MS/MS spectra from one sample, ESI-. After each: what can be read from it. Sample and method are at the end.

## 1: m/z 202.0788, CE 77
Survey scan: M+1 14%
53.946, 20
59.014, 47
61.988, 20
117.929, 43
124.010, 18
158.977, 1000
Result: Unknown. RT 1.4 min.

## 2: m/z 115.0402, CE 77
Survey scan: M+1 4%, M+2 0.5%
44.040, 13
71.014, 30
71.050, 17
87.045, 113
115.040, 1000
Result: Ion C5H7O3-, likely [M-H]- of C5H8O3; structure open. Confidence 0.98. RT 1.4 min.
Candidates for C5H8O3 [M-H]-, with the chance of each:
3-hydroxy-3-methyl-2-oxobutanal, CC(C)(O)C(=O)C=O: 0.07
2-Oxopentanoic acid, CCCC(=O)C(=O)O: 0.05
alpha-Ketoisovaleric acid, CC(C)C(=O)C(=O)O: 0.04
1,2-dihydroxypent-1-en-3-one, CCC(=O)C(O)=CO: 0.03
something else: 0.81

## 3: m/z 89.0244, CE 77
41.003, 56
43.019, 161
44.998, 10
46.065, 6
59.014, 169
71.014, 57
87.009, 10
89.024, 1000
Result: Composition C3H5O3-; not identified further. Likely class: Organooxygen compounds. Confidence 1.00. RT 1.5 min.

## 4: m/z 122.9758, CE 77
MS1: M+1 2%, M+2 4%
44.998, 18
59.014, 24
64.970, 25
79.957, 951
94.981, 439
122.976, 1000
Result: Ion C2H3O4S-, likely [M-H]- of C2H4O4S; structure open. Likely class: Organic sulfonic acids and derivatives. Confidence 1.00. RT 1.3 min.
Candidates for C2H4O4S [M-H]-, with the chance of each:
Sulfoacetaldehyde, O=CCS(=O)(=O)O: 0.48
oxirane-2-sulfonic acid, O=S(=O)(O)C1CO1: 0.04
something else: 0.48

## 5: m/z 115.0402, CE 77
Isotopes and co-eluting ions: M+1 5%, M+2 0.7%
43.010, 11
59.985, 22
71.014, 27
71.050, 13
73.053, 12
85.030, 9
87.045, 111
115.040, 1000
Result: Ion C5H7O3-, likely [M-H]- of C5H8O3; structure open. Confidence 0.96. RT 1.5 min.
Candidates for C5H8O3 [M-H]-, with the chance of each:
3-hydroxy-3-methyl-2-oxobutanal, CC(C)(O)C(=O)C=O: 0.07
2-Oxopentanoic acid, CCCC(=O)C(=O)O: 0.05
alpha-Ketoisovaleric acid, CC(C)C(=O)C(=O)O: 0.04
1,2-dihydroxypent-1-en-3-one, CCC(=O)C(O)=CO: 0.03
something else: 0.81

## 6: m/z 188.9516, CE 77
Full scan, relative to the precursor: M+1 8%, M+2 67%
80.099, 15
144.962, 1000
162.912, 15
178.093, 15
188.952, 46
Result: Ion C7H3Cl2O2-, likely [M-H]- of C7H4Cl2O2; structure open. Confidence 0.99. RT 1.5 min.
Candidates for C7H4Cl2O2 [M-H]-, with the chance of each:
2,4-Dichlorobenzoic acid, O=C(O)c1ccc(Cl)cc1Cl: 0.41
3,4-dichlorobenzoic acid, O=C(O)c1ccc(Cl)c(Cl)c1: 0.15
2,5-dichlorobenzoic acid, O=C(O)c1cc(Cl)ccc1Cl: 0.13
something else: 0.31

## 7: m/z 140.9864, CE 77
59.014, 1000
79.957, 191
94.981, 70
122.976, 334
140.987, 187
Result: Composition C2H5O5S-; not identified further. Likely class: Organic sulfonic acids and derivatives. Confidence 1.00. RT 1.5 min.

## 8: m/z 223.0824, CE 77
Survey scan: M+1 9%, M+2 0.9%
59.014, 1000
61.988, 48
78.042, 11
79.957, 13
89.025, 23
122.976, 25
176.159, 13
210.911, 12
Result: Composition C8H15O7-; not identified further. Confidence 0.97. RT 1.4 min.

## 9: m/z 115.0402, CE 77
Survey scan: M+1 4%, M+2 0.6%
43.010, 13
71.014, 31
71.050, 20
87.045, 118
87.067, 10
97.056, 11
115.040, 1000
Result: Ion C5H7O3-, likely [M-H]- of C5H8O3; structure open. Confidence 0.98. RT 1.3 min.
Candidates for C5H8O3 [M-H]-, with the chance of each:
3-hydroxy-3-methyl-2-oxobutanal, CC(C)(O)C(=O)C=O: 0.07
2-Oxopentanoic acid, CCCC(=O)C(=O)O: 0.05
alpha-Ketoisovaleric acid, CC(C)C(=O)C(=O)O: 0.04
1,2-dihydroxypent-1-en-3-one, CCC(=O)C(O)=CO: 0.03
something else: 0.81

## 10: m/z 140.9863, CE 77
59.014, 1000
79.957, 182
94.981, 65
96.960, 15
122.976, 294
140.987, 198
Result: Composition C2H5O5S-; not identified further. Confidence 1.00. RT 1.3 min.

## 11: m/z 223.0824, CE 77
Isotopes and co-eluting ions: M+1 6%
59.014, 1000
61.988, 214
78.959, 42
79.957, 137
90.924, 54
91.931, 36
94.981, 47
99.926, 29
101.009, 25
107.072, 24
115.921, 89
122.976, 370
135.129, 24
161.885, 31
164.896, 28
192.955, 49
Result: Composition C8H15O7-; not identified further. Confidence 0.97. RT 1.5 min.

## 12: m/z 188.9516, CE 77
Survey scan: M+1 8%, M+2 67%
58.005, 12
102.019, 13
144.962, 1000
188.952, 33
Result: Ion C7H3Cl2O2-, likely [M-H]- of C7H4Cl2O2; structure open. Confidence 0.99. RT 1.5 min.
Candidates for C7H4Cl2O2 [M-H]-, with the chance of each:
2,4-Dichlorobenzoic acid, O=C(O)c1ccc(Cl)cc1Cl: 0.41
3,4-dichlorobenzoic acid, O=C(O)c1ccc(Cl)c(Cl)c1: 0.15
2,5-dichlorobenzoic acid, O=C(O)c1cc(Cl)ccc1Cl: 0.13
something else: 0.31

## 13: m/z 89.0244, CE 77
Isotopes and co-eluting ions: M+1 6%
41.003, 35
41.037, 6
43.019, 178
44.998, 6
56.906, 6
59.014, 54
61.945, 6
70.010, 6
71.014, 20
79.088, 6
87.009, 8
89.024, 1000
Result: Composition C3H5O3-; not identified further. Confidence 1.00. RT 1.3 min.

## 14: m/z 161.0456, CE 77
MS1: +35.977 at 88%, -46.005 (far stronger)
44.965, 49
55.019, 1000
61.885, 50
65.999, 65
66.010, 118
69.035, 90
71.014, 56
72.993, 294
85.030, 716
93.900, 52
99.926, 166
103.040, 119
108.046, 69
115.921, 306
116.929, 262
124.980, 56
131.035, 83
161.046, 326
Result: Composition C6H9O5-; not identified further. Confidence 1.00. RT 1.5 min.

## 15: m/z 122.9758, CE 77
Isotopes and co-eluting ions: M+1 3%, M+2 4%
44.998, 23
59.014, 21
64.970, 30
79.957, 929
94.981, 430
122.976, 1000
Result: Ion C2H3O4S-, likely [M-H]- of C2H4O4S; structure open. Likely class: Organic sulfonic acids and derivatives. Confidence 1.00. RT 1.5 min.
Candidates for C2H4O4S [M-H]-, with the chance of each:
Sulfoacetaldehyde, O=CCS(=O)(=O)O: 0.48
oxirane-2-sulfonic acid, O=S(=O)(O)C1CO1: 0.04
something else: 0.48

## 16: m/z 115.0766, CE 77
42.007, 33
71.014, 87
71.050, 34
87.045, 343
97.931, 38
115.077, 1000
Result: Ion C6H11O2-, likely [M-H]- of C6H12O2; structure open. Confidence 0.98. RT 1.4 min.
Candidates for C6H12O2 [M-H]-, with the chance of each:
2,2-dimethylbutyric acid, CCC(C)(C)C(=O)O: 0.20
hexanoate, CCCCCC(=O)O: 0.13
2-ethylbutyric acid, CCC(CC)C(=O)O: 0.08
2-Methylvaleric Acid, CCCC(C)C(=O)O: 0.04
4-Methylvaleric acid, CC(C)CCC(=O)O: 0.04
something else: 0.51

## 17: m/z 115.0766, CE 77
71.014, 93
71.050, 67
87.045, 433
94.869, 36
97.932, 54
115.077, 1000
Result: Ion C6H11O2-, likely [M-H]- of C6H12O2; structure open. Confidence 0.98. RT 1.3 min.
Candidates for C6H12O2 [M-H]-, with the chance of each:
2,2-dimethylbutyric acid, CCC(C)(C)C(=O)O: 0.20
hexanoate, CCCCCC(=O)O: 0.13
2-ethylbutyric acid, CCC(CC)C(=O)O: 0.08
2-Methylvaleric Acid, CCCC(C)C(=O)O: 0.04
4-Methylvaleric acid, CC(C)CCC(=O)O: 0.04
something else: 0.51

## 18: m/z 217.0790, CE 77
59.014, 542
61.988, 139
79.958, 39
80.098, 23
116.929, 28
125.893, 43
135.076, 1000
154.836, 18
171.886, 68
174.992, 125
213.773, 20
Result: No confident match or formula. RT 1.4 min.

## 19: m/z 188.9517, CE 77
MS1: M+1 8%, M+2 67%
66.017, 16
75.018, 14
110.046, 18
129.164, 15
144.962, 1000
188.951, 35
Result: Composition C7H3Cl2O2-; not identified further. Confidence 1.00. RT 1.3 min.

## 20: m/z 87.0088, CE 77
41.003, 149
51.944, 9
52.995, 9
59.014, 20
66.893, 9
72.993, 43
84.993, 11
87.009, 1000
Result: Composition C3H3O3-; not identified further. Confidence 1.00. RT 1.5 min.

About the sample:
Species: Mus musculus
Mass spectrometer: Thermo orbitrap exploris 240
Material: differentiated brown adipocytes
Genotype: MBC knockout
Treatment: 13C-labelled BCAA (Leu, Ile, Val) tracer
Time: 24 h
Run details: Cell; chromatography: HILIC; ACQUITY UPLC BEH Amide (100 × 2.1mm, 1.7um)
Title: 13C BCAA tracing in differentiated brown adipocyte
